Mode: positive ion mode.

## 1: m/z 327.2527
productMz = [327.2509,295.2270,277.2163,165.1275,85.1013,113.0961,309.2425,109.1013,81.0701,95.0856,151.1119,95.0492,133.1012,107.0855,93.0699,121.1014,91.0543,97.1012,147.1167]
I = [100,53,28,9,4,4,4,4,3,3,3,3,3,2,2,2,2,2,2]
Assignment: Unknown. Elutes at 10.7 min.

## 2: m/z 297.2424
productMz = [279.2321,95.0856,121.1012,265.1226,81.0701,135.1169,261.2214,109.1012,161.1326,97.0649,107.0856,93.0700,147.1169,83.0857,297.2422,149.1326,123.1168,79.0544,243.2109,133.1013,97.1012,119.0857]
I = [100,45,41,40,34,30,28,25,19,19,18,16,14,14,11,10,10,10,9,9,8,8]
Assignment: The ion is C18H33O3+. Elutes at 10.5 min.
Annotated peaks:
- 297.2422 C18H33O3+ precursor
- 279.2321 C18H31O2+
- 261.2214 C18H29O+
- 243.2109 C18H27+
- 161.1326 C12H17+
- 149.1326 C11H17+
- 147.1169 C11H15+
- 135.1169 C10H15+
- 133.1013 C10H13+
- 123.1168 C9H15+
- 121.1012 C9H13+
- 119.0857 C9H11+
- 109.1012 C8H13+
- 107.0856 C8H11+
- 97.1012 C7H13+
- 97.0649 C6H9O+
- 95.0856 C7H11+
- 93.0700 C7H9+
- 83.0857 C6H11+
- 81.0701 C6H9+
- 79.0544 C6H7+

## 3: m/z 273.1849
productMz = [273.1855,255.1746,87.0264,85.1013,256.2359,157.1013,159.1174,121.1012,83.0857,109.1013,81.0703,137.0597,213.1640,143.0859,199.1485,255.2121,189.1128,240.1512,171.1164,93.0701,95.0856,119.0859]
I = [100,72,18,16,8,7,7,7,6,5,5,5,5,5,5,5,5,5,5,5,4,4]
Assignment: The ion is C18H25O2+. Elutes at 10.6 min.
Annotated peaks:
- 273.1855 C18H25O2+ precursor
- 255.1746 C18H23O+
- 213.1640 C16H21+
- 199.1485 C15H19+
- 171.1164 C13H15+
- 159.1174 C12H15+
- 157.1013 C12H13+
- 143.0859 C11H11+
- 137.0597 C8H9O2+
- 121.1012 C9H13+
- 119.0859 C9H11+
- 109.1013 C8H13+
- 95.0856 C7H11+
- 93.0701 C7H9+
- 85.1013 C6H13+
- 83.0857 C6H11+
- 81.0703 C6H9+

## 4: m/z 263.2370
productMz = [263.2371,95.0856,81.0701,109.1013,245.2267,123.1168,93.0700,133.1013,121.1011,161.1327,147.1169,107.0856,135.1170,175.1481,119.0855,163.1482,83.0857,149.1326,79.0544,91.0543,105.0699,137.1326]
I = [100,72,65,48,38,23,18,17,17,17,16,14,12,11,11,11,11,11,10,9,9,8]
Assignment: The ion is C18H31O+. Class: Fatty Acyls. Elutes at 10.6 min.
Annotated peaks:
- 263.2371 C18H31O+ precursor
- 245.2267 C18H29+
- 175.1481 C13H19+
- 163.1482 C12H19+
- 161.1327 C12H17+
- 149.1326 C11H17+
- 147.1169 C11H15+
- 137.1326 C10H17+
- 135.1170 C10H15+
- 133.1013 C10H13+
- 123.1168 C9H15+
- 121.1011 C9H13+
- 119.0855 C9H11+
- 109.1013 C8H13+
- 107.0856 C8H11+
- 105.0699 C8H9+
- 95.0856 C7H11+
- 93.0700 C7H9+
- 91.0543 C7H7+
- 83.0857 C6H11+
- 81.0701 C6H9+
- 79.0544 C6H7+

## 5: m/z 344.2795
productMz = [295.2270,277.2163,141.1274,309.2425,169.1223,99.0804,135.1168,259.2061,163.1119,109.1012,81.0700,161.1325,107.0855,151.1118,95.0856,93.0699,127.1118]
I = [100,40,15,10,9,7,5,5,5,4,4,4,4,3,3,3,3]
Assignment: The ion is C19H38NO4+. Class: Fatty Acyls. Elutes at 10.5 min.
Annotated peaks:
- 309.2425 C19H33O3+
- 295.2270 C18H31O3+
- 277.2163 C18H29O2+
- 259.2061 C18H27O+
- 169.1223 C10H17O2+
- 163.1119 C11H15O+
- 141.1274 C9H17O+
- 135.1168 C10H15+
- 99.0804 C6H11O+

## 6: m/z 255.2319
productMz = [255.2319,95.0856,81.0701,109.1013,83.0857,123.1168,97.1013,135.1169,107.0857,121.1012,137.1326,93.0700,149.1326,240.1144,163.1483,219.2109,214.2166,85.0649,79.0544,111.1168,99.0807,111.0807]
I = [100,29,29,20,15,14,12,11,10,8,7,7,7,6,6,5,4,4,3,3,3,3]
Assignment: The ion is C16H31O2+. Elutes at 10.6 min.
Annotated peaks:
- 255.2319 C16H31O2+ precursor
- 219.2109 C16H27+
- 137.1326 C10H17+
- 135.1169 C10H15+
- 123.1168 C9H15+
- 121.1012 C9H13+
- 111.1168 C8H15+
- 111.0807 C7H11O+
- 109.1013 C8H13+
- 107.0857 C8H11+
- 99.0807 C6H11O+
- 97.1013 C7H13+
- 95.0856 C7H11+
- 93.0700 C7H9+
- 85.0649 C5H9O+
- 83.0857 C6H11+
- 81.0701 C6H9+
- 79.0544 C6H7+

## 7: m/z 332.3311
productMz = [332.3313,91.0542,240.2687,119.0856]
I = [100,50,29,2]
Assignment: The ion is C23H42N+. Elutes at 10.5 min.
Annotated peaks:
- 332.3313 C23H42N+ precursor
- 240.2687 C16H34N+
- 119.0856 C9H11+
- 91.0542 C7H7+

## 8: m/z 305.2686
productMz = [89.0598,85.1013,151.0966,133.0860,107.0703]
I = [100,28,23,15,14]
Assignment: The ion is C17H37O4+. Elutes at 10.7 min.
Annotated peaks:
- 151.0966 C6H15O4+
- 107.0703 C4H11O3+
- 85.1013 C6H13+

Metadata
Source given for the study: environmental samples
Mass spectrometer: Q Exactive
Study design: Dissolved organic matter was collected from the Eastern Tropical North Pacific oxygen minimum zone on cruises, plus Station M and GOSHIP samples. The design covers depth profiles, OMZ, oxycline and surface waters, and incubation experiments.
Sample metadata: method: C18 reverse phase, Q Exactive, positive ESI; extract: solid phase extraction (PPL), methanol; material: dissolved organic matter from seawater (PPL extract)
Project: Lab ETNP 2017 and 2018
Repository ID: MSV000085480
